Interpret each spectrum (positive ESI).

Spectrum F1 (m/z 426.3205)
81.0698 (8, C6H9+), 93.0697 (6, C7H9+), 95.0854 (7, C7H11+), 105.0697 (10, C8H9+), 107.0854 (8, C8H11+), 119.0855 (8, C9H11+), 131.0856 (5, C10H11+), 133.1008 (7, C10H13+), 145.1010 (10, C11H13+), 147.1167 (8, C11H15+), 159.1168 (8, C12H15+), 185.1326 (6, C14H17+), 199.1480 (8, C15H19+), 213.1641 (7, C16H21+), 245.1539 (5), 337.2542 (5), 355.2622 (100, C24H35O2+ (loss of H9NO3)), 373.2730 (47, C24H37O3+ (loss of 2 H2O + NH3))
-> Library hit: cholic acid; C24H40O5; [M+NH4]+; CC(CCC(=O)O)C1CCC2C3C(O)CC4CC(O)CCC4(C)C3CC(O)C12C. Class: Lipids and lipid-like molecules > Steroids and steroid derivatives. Elutes at 381 s.

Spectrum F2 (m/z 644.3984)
67.0543 (8, C5H7+), 81.0697 (16, C6H9+), 93.0698 (8, C7H9+), 95.0854 (14, C7H11+), 105.0696 (9, C8H9+), 107.0855 (11, C8H11+), 109.1010 (10, C8H13+), 119.0854 (15, C9H11+), 133.1010 (10, C10H13+), 135.1165 (8, C10H15+), 145.1011 (19, C11H13+), 147.1169 (11, C11H15+), 159.1166 (17, C12H15+), 171.1161 (9, C13H15+), 213.1635 (11, C16H21+), 397.3089 (88), 414.3083 (17), 415.3191 (100, C27H43O3+)
-> Ion C33H58NO11+, likely [M+NH4]+ of C33H54O11; structure open. Confidence 0.98. Elutes at 381 s.

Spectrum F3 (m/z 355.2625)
67.0541 (7, C5H7+), 81.0698 (12, C6H9+), 93.0698 (11, C7H9+), 95.0853 (11, C7H11+), 105.0696 (17, C8H9+), 107.0854 (14, C8H11+), 109.1011 (8, C8H13+), 119.0854 (12, C9H11+), 121.1010 (7, C9H13+), 131.0852 (7, C10H11+), 133.1009 (10, C10H13+), 145.1007 (11, C11H13+), 147.1165 (8, C11H15+), 159.1167 (12, C12H15+ (loss of C12H20O2)), 185.1322 (7, C14H17+ (loss of C10H18O2)), 199.1478 (8, C15H19+ (loss of C9H16O2)), 213.1632 (9, C16H21+ (loss of C8H14O2)), 355.2621 (100, C24H35O2+ (precursor))
-> The ion is C24H35O2+. Class: Steroids and steroid derivatives. May be an in-source fragment. Confidence 1.00. Elutes at 383 s.

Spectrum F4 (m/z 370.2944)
55.0544 (2), 60.0809 (11, C3H10N+), 67.0541 (2), 69.0698 (2), 81.0694 (2), 83.0855 (1), 85.0283 (100, C4H5O2+), 95.0487 (1), 95.0855 (1), 105.0699 (1), 109.1009 (1), 121.1008 (1), 144.1013 (2), 197.9725 (1), 226.8468 (1), 291.1940 (1), 311.2206 (3), 370.2941 (48, C21H40NO4+ (precursor))
-> Lipid: CAR 14:1 (C21H39NO4, [M+H]+). Double-bond position and branching are not determined. Elutes at 383 s.

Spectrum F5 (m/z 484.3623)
81.0696 (12, C6H9+), 93.0698 (14, C7H9+), 95.0853 (16, C7H11+), 105.0696 (12, C8H9+), 107.0853 (12, C8H11+), 113.0959 (9, C7H13O+), 119.0854 (12, C9H11+), 121.1008 (9, C9H13+), 133.1010 (11, C10H13+), 145.1011 (17, C11H13+), 147.1165 (10, C11H15+), 159.1162 (16, C12H15+), 213.1630 (14, C16H21+), 367.2979 (13, C26H39O+ (loss of CH11NO5)), 413.3037 (100, C27H41O3+ (loss of H9NO3)), 430.3006 (13), 431.3140 (64, C27H43O4+ (loss of 2 H2O + NH3)), 484.3604 (9, C27H50NO6+ (precursor))
-> The ion is C27H50NO6+. Class: Steroids and steroid derivatives. Confidence 1.00. Elutes at 384 s.

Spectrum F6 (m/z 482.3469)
81.0697 (24, C6H9+), 93.0697 (21, C7H9+), 95.0853 (23, C7H11+), 105.0697 (21, C8H9+), 107.0853 (23, C8H11+), 119.0854 (28, C9H11+), 126.0218 (29), 133.1009 (19, C10H13+), 145.1009 (24, C11H13+), 147.1166 (18, C11H15+), 159.1166 (23, C12H15+), 171.1164 (17, C13H15+), 239.1788 (17), 367.2983 (55), 385.3096 (18), 411.2881 (71, C27H39O3+ (loss of H9NO3)), 429.2989 (100, C27H41O4+ (loss of 2 H2O + NH3)), 464.2818 (47)
-> Level 3: related to the [M+NH4]+ ion of a known compound, CCC1C(O)C2C(CC(O)C3(C)C(C(C)CC(C)C(=O)O)CCC23)C2(C)CCC(O)CC12, with +O -H2 (+13.9793 Da). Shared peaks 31, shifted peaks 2. Ion C27H48NO6+, neutral C27H44O6. The formula is firmer than the structure. Elutes at 384 s.

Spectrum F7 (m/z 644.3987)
81.0697 (16, C6H9+), 93.0699 (8, C7H9+), 95.0853 (17, C7H11+), 105.0699 (7, C8H9+), 107.0852 (8, C8H11+), 109.1011 (9, C8H13+), 119.0853 (11, C9H11+), 121.1008 (8, C9H13+), 133.1010 (8, C10H13+), 135.1166 (9, C10H15+), 147.1166 (10, C11H15+), 149.1323 (6, C11H17+), 159.1162 (6, C12H15+), 161.1319 (9, C12H17+), 215.1786 (6, C16H23+), 397.3081 (18), 415.3195 (100, C27H43O3+), 433.3303 (7, C27H45O4+)
-> Ion C33H58NO11+, likely [M+NH4]+ of C33H54O11; structure open. Class: Steroids and steroid derivatives. Confidence 0.95. Elutes at 385 s.

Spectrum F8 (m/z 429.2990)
81.0696 (13, C6H9+), 93.0697 (14, C7H9+), 95.0854 (19, C7H11+), 105.0699 (17, C8H9+), 107.0853 (15, C8H11+), 113.0960 (13, C7H13O+), 119.0854 (19, C9H11+), 133.1006 (13, C10H13+), 143.0853 (14, C11H11+), 145.1008 (21, C11H13+), 157.1009 (14, C12H13+), 159.1166 (17, C12H15+), 169.1011 (14, C13H13+), 171.1166 (15, C13H15+), 251.1791 (21, C19H23+ (loss of C8H18O4)), 367.2982 (45, C26H39O+ (loss of CH2O3)), 411.2874 (29, C27H39O3+ (loss of H2O)), 429.2986 (100, C27H41O4+ (precursor))
-> The ion is C27H41O4+. Class: Steroids and steroid derivatives. Confidence 1.00. Elutes at 385 s.

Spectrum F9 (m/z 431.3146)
81.0697 (34, C6H9+), 93.0697 (24, C7H9+), 95.0853 (41, C7H11+), 97.0646 (97, C6H9O+), 105.0699 (26, C8H9+), 107.0854 (29, C8H11+), 109.1009 (27, C8H13+), 119.0855 (26, C9H11+), 121.0648 (19, C8H9O+), 121.1011 (20, C9H13+), 133.1010 (26, C10H13+), 145.1006 (23, C11H13+), 159.1167 (23, C12H15+), 177.1268 (36, C12H17O+), 255.2096 (23, C19H27+ (loss of C8H16O4)), 395.2952 (79, C27H39O2+ (loss of 2 H2O)), 413.3044 (56, C27H41O3+ (loss of H2O)), 431.3150 (100, C27H43O4+ (precursor))
-> The ion is C27H43O4+. Class: Steroids and steroid derivatives. Confidence 1.00. Elutes at 388 s.

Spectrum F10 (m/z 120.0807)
62.0891 (2), 91.0663 (3), 93.0697 (9, C7H9+ (loss of HCN)), 95.0488 (2), 103.0540 (26, C8H7+ (loss of NH3)), 120.0806 (100, C8H10N+ (precursor))
-> The ion is C8H10N+. May be an in-source fragment. Confidence 1.00. Elutes at 391 s.

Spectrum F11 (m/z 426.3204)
67.0543 (5, C5H7+), 81.0698 (8, C6H9+), 93.0698 (8, C7H9+), 95.0853 (9, C7H11+), 105.0698 (6, C8H9+), 107.0853 (8, C8H11+), 119.0853 (13, C9H11+), 133.1011 (6, C10H13+), 135.1161 (5), 145.1009 (11, C11H13+), 157.1009 (7, C12H13+), 159.1163 (12, C12H15+), 199.1482 (6, C15H19+), 213.1636 (11, C16H21+), 227.1789 (4, C17H23+ (loss of C7H21NO5)), 245.1535 (6), 355.2621 (100, C24H35O2+ (loss of H9NO3)), 373.2720 (46, C24H37O3+ (loss of 2 H2O + NH3))
-> [M+NH4]+, C24H40O5, CC(CCC(=O)O)C1CCC2C3C(O)CC4CC(O)CCC4(C)C3CC(O)C12C, cholic acid [level 2]. Belongs to Lipids and lipid-like molecules / Steroids and steroid derivatives. Elutes at 392 s.

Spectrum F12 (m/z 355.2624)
79.0538 (8, C6H7+), 81.0697 (13, C6H9+), 95.0857 (7, C7H11+), 105.0699 (13, C8H9+), 107.0853 (11, C8H11+), 119.0852 (10, C9H11+), 121.1007 (7, C9H13+), 133.1017 (8, C10H13+), 145.1006 (10, C11H13+), 147.1164 (9, C11H15+), 157.1006 (10, C12H13+ (loss of C12H22O2)), 159.1160 (9, C12H15+ (loss of C12H20O2)), 213.1630 (11, C16H21+ (loss of C8H14O2)), 227.1786 (8, C17H23+ (loss of C7H12O2)), 239.1797 (7, C18H23+ (loss of C6H12O2)), 308.8995 (9), 337.2532 (6, C24H33O+ (loss of H2O)), 355.2622 (100, C24H35O2+ (precursor))
-> The ion is C24H35O2+. Class: Steroids and steroid derivatives. May be an in-source fragment. Confidence 1.00. Elutes at 393 s.

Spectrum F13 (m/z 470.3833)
67.0542 (12), 81.0696 (23, C6H9+), 93.0697 (18, C7H9+), 95.0855 (17, C7H11+), 105.0698 (18, C8H9+), 109.1011 (31, C8H13+), 119.0855 (15, C9H11+), 133.1014 (12, C10H13+), 145.1007 (24, C11H13+), 147.1167 (12, C11H15+), 157.1011 (11, C12H13+), 159.1164 (23, C12H15+), 161.1322 (14, C12H17+), 171.1166 (12, C13H15+), 173.1329 (12, C13H17+), 381.3141 (100, C27H41O+ (loss of H11NO4)), 399.3247 (76, C27H43O2+ (loss of H9NO3)), 417.3355 (66, C27H45O3+ (loss of 2 H2O + NH3))
-> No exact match. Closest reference: trihydroxycholestanoic acid, CC(CCCC(C)C1CCC2C3C(O)CC4CC(O)CCC4(C)C3CC(O)C12C)C(=O)O ([M+NH4]+ 468.3684), shifted by +2.0157 (+H2). (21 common, 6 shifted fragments) Formula C27H48O5, [M+NH4]+. The formula is firmer than the structure. Elutes at 393 s.

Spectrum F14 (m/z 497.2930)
79.0541 (14, C6H7+), 81.0698 (25, C6H9+), 93.0697 (23, C7H9+), 95.0853 (27, C7H11+), 105.0699 (21, C8H9+), 107.0853 (23, C8H11+), 109.1013 (30, C8H13+), 119.0856 (18, C9H11+), 121.1009 (15, C9H13+), 145.1011 (27, C11H13+), 147.1165 (23, C11H15+), 157.1009 (16, C12H13+), 159.1166 (21, C12H15+), 213.1632 (20, C16H21+), 227.1794 (14, C17H23+), 381.3142 (71), 399.3247 (100, C27H43O2+ (loss of H2O4S)), 417.3355 (44, C27H45O3+ (loss of SO3))
-> The ion is C27H45O6S+. Class: Steroids and steroid derivatives. Confidence 1.00. Elutes at 393 s.

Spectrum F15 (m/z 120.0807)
73.0038 (2), 91.0623 (4), 93.0698 (6, C7H9+ (loss of HCN)), 103.0540 (27, C8H7+ (loss of NH3)), 120.0807 (100, C8H10N+ (precursor))
-> The ion is C8H10N+. May be an in-source fragment. Confidence 1.00. Elutes at 395 s.

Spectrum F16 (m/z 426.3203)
55.0544 (6, C4H7+), 81.0698 (7, C6H9+), 91.0633 (5), 93.0697 (6, C7H9+), 95.0853 (7, C7H11+), 105.0698 (7, C8H9+), 107.0853 (8, C8H11+), 119.0854 (10, C9H11+), 133.1009 (7, C10H13+), 145.1012 (10, C11H13+), 147.1168 (5, C11H15+), 159.1165 (10, C12H15+), 185.1324 (5, C14H17+), 199.1477 (7, C15H19+), 213.1632 (10, C16H21+), 239.1787 (5), 355.2621 (100, C24H35O2+ (loss of H9NO3)), 373.2735 (41, C24H37O3+ (loss of 2 H2O + NH3))
-> [M+NH4]+ of cholic acid (C24H40O5); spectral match. CC(CCC(=O)O)C1CCC2C3C(O)CC4CC(O)CCC4(C)C3CC(O)C12C. Belongs to Lipids and lipid-like molecules > Steroids and steroid derivatives. Elutes at 396 s.

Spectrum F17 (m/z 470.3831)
81.0698 (20, C6H9+), 93.0698 (13, C7H9+), 95.0853 (16, C7H11+), 105.0698 (12, C8H9+), 107.0855 (12, C8H11+), 109.1011 (33, C8H13+), 119.0855 (17, C9H11+), 133.1012 (12, C10H13+), 145.1008 (25, C11H13+), 147.1167 (13, C11H15+), 159.1166 (18, C12H15+), 171.1167 (12, C13H15+), 213.1641 (16, C16H21+), 227.1789 (12, C17H23+), 363.3027 (15), 381.3145 (100, C27H41O+ (loss of H11NO4)), 399.3243 (81, C27H43O2+ (loss of H9NO3)), 417.3347 (59, C27H45O3+ (loss of 2 H2O + NH3))
-> Level 3: related to the [M+NH4]+ ion of trihydroxycholestanoic acid, CC(CCCC(C)C1CCC2C3C(O)CC4CC(O)CCC4(C)C3CC(O)C12C)C(=O)O, with +H2 (+2.0157 Da). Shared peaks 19, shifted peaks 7. Formula C27H48O5, [M+NH4]+. The scaffold is a hypothesis. Elutes at 397 s.

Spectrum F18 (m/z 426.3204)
81.0697 (9, C6H9+), 91.0704 (6), 95.0854 (8, C7H11+), 105.0700 (11, C8H9+), 107.0851 (15, C8H11+), 109.1010 (7, C8H13+), 119.0857 (6, C9H11+), 131.0853 (6, C10H11+), 133.1008 (6, C10H13+), 145.1007 (11, C11H13+), 147.1168 (8, C11H15+), 159.1167 (9, C12H15+), 199.1482 (9, C15H19+), 213.1634 (11, C16H21+), 227.1775 (6), 355.2620 (100, C24H35O2+ (loss of H9NO3)), 373.2720 (46, C24H37O3+ (loss of 2 H2O + NH3)), 426.3182 (6, C24H44NO5+ (precursor))
-> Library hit: cholic acid; C24H40O5; [M+NH4]+; CC(CCC(=O)O)C1CCC2C3C(O)CC4CC(O)CCC4(C)C3CC(O)C12C. Class: Lipids and lipid-like molecules > Steroids and steroid derivatives. Elutes at 400 s.

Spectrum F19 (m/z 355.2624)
67.0542 (9, C5H7+), 81.0699 (23, C6H9+), 91.0664 (6), 93.0699 (13, C7H9+), 95.0851 (9, C7H11+), 105.0697 (23, C8H9+), 107.0854 (15, C8H11+), 117.0702 (6, C9H9+), 119.0852 (14, C9H11+), 131.0850 (8, C10H11+), 133.1012 (21, C10H13+), 145.1009 (16, C11H13+), 147.1166 (13, C11H15+), 159.1164 (14, C12H15+ (loss of C12H20O2)), 161.1321 (11, C12H17+ (loss of C12H18O2)), 199.1476 (9, C15H19+ (loss of C9H16O2)), 213.1634 (10, C16H21+ (loss of C8H14O2)), 355.2621 (100, C24H35O2+ (precursor))
-> The ion is C24H35O2+. Class: Steroids and steroid derivatives. May be an in-source fragment. Confidence 1.00. Elutes at 400 s.

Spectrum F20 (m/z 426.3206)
81.0699 (6, C6H9+), 95.0853 (8, C7H11+), 105.0698 (12, C8H9+), 107.0852 (6, C8H11+), 119.0854 (11, C9H11+), 131.0855 (5, C10H11+), 133.1008 (6, C10H13+), 145.1009 (12, C11H13+), 147.1169 (6, C11H15+), 159.1168 (12, C12H15+), 161.1329 (6, C12H17+), 199.1471 (8, C15H19+), 213.1643 (6, C16H21+), 227.1426 (5, C16H19O+ (loss of C8H25NO4)), 229.1910 (5), 239.1787 (6), 355.2622 (100, C24H35O2+ (loss of H9NO3)), 373.2722 (38, C24H37O3+ (loss of 2 H2O + NH3))
-> C24H40O5, [M+NH4]+: cholic acid or an isomer (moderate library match). CC(CCC(=O)O)C1CCC2C3C(O)CC4CC(O)CCC4(C)C3CC(O)C12C. Class: Steroids and steroid derivatives. Elutes at 403 s.

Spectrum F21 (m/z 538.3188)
67.0542 (18, C5H7+), 81.0697 (24, C6H9+), 93.0697 (15, C7H9+), 95.0855 (24, C7H11+), 105.0699 (16, C8H9+), 107.0855 (20, C8H11+), 119.0852 (19, C9H11+), 121.1013 (14, C9H13+), 126.0217 (67, C2H8NO3S+), 145.1008 (17, C11H13+), 147.1168 (15, C11H15+), 159.1169 (23, C12H15+), 185.1325 (14, C14H17+), 236.0589 (14, C8H14NO5S+), 321.2563 (46, C24H33+), 377.2819 (14, C27H37O+ (loss of C2H11NO5S)), 502.2974 (100, C29H44NO4S+ (loss of 2 H2O)), 520.3113 (36)
-> The ion is C29H48NO6S+. Class: Steroids and steroid derivatives. Confidence 0.97. Elutes at 404 s.

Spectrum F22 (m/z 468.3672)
67.0542 (10, C5H7+), 81.0698 (18, C6H9+), 93.0697 (14, C7H9+), 95.0854 (22, C7H11+), 105.0700 (9, C8H9+), 107.0853 (15, C8H11+), 109.1013 (9, C8H13+), 119.0853 (8, C9H11+), 121.1011 (8, C9H13+), 135.1168 (10, C10H15+), 147.1170 (11, C11H15+), 159.1166 (8, C12H15+), 161.1322 (8, C12H17+), 189.1632 (8, C14H21+), 203.1789 (7, C15H23+), 379.2944 (8), 397.3087 (24, C27H41O2+ (loss of H9NO3)), 415.3195 (100, C27H43O3+ (loss of 2 H2O + NH3))
-> Ion C27H50NO5+, likely [M+NH4]+ of C27H46O5; structure open. Class: Steroids and steroid derivatives. Confidence 0.94. Elutes at 406 s.

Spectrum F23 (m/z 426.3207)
81.0697 (8, C6H9+), 95.0854 (6, C7H11+), 105.0701 (6, C8H9+), 107.0852 (9, C8H11+), 119.0857 (7, C9H11+), 121.1009 (6, C9H13+), 145.1010 (8, C11H13+), 147.1167 (8, C11H15+), 157.1009 (7, C12H13+), 159.1163 (8, C12H15+), 161.1317 (6, C12H17+), 185.1319 (6, C14H17+), 199.1475 (9, C15H19+), 213.1628 (11, C16H21+), 239.1790 (6), 337.2506 (6), 355.2622 (100, C24H35O2+ (loss of H9NO3)), 373.2724 (43, C24H37O3+ (loss of 2 H2O + NH3))
-> Level 2: cholic acid | C24H40O5 | [M+NH4]+ | OC(=O)CCC(C)C1CCC2C3C(O)CC4CC(O)CCC4(C)C3CC(O)C12C. Belongs to Steroids and steroid derivatives. Elutes at 407 s.

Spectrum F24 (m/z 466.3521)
81.0697 (34, C6H9+), 93.0698 (21, C7H9+), 95.0856 (25, C7H11+), 105.0698 (16, C8H9+), 107.0854 (23, C8H11+), 119.0854 (17, C9H11+), 126.0220 (23), 133.1008 (17, C10H13+), 135.1169 (17, C10H15+), 145.1011 (22, C11H13+), 159.1170 (18, C12H15+), 201.1636 (17, C15H21+), 213.1635 (18, C16H21+), 215.1795 (17, C16H23+), 253.1949 (21, C19H25+), 395.2929 (100, C27H39O2+ (loss of H9NO3)), 413.3034 (70, C27H41O3+ (loss of 2 H2O + NH3)), 466.3523 (28, C27H48NO5+ (precursor))
-> The ion is C27H48NO5+. Confidence 0.99. Elutes at 408 s.

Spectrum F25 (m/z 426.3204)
81.0698 (6, C6H9+), 105.0701 (11, C8H9+), 107.0858 (8, C8H11+), 109.1013 (7, C8H13+), 119.0854 (8, C9H11+), 133.1012 (8, C10H13+), 145.1012 (6, C11H13+), 147.1175 (6, C11H15+), 157.1012 (6, C12H13+), 159.1169 (8, C12H15+), 161.1328 (9, C12H17+), 199.1479 (6, C15H19+), 213.1638 (11, C16H21+), 227.1793 (7, C17H23+ (loss of C7H21NO5)), 245.1530 (6), 337.2520 (8, C24H33O+ (loss of H11NO4)), 355.2621 (100, C24H35O2+ (loss of H9NO3)), 373.2721 (53, C24H37O3+ (loss of 2 H2O + NH3))
-> Neutral formula C24H40O5 ([M+NH4]+); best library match cholic acid, SMILES C(CC(C)C1CCC2C3C(O)CC4CC(O)CCC4(C)C3CC(O)C12C)C(=O)O. Elutes at 411 s.

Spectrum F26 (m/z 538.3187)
81.0698 (20, C6H9+), 95.0852 (27, C7H11+), 105.0699 (26, C8H9+), 107.0853 (22, C8H11+), 119.0854 (14, C9H11+), 121.1009 (16, C9H13+), 126.0219 (77, C2H8NO3S+), 133.1011 (17, C10H13+), 145.1009 (21, C11H13+), 147.1163 (17, C11H15+), 159.1167 (26, C12H15+), 173.1329 (14, C13H17+), 187.1480 (15, C14H19+), 201.1641 (17, C15H21+), 236.0584 (19, C8H14NO5S+), 321.2576 (32, C24H33+), 502.2977 (100, C29H44NO4S+ (loss of 2 H2O)), 520.3088 (29, C29H46NO5S+ (loss of H2O))
-> The ion is C29H48NO6S+. Class: Steroids and steroid derivatives. Confidence 0.97. Elutes at 411 s.

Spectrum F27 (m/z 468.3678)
81.0697 (29, C6H9+), 85.0647 (12, C5H9O+), 93.0697 (15, C7H9+), 95.0854 (22, C7H11+), 105.0697 (9, C8H9+), 107.0856 (21, C8H11+), 119.0854 (15, C9H11+), 121.1010 (13, C9H13+), 135.1165 (12, C10H15+), 145.1008 (10, C11H13+), 147.1163 (16, C11H15+), 149.1320 (13, C11H17+), 157.0856 (24, C8H13O3+), 159.1166 (10, C12H15+), 161.1317 (16, C12H17+), 201.1630 (10, C15H21+), 397.3094 (34, C27H41O2+ (loss of H9NO3)), 415.3197 (100, C27H43O3+ (loss of 2 H2O + NH3))
-> Ion C27H50NO5+, likely [M+NH4]+ of C27H46O5; structure open. Class: Steroids and steroid derivatives. Confidence 0.94. Elutes at 413 s.

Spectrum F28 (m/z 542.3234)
60.0808 (4, C3H10N+), 71.0727 (2), 86.0963 (28, C5H12N+), 98.9838 (2), 104.1068 (3), 124.9997 (17, C2H6O4P+), 131.1417 (1), 184.0732 (100, C5H15NO4P+), 321.6841 (2), 407.3856 (2), 542.3223 (4, C28H49NO7P+ (precursor))
-> Fragments are those of a lysophosphatidylcholine. Mass fits LPC 20:5, C28H48NO7P, as [M+H]+. Elutes at 414 s.

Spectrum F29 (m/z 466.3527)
67.0542 (9, C5H7+), 81.0698 (13, C6H9+), 93.0699 (11, C7H9+), 95.0854 (17, C7H11+), 105.0697 (9, C8H9+), 107.0854 (13, C8H11+), 119.0853 (8, C9H11+), 121.1012 (9, C9H13+), 126.0219 (8), 133.1010 (15, C10H13+), 145.1007 (14, C11H13+), 147.1167 (9, C11H15+), 159.1165 (16, C12H15+), 173.1324 (8, C13H17+), 215.1793 (7, C16H23+), 395.2934 (65, C27H39O2+ (loss of H9NO3)), 413.3039 (100, C27H41O3+ (loss of 2 H2O + NH3)), 466.3524 (13, C27H48NO5+ (precursor))
-> The ion is C27H48NO5+. Class: Steroids and steroid derivatives. Confidence 0.99. Elutes at 414 s.

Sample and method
Source: Mus musculus
Instrument: Q Exactive
Material: gallbladder
Extract: 70% methanol
Data set: BAAT knockout mouse metabolome
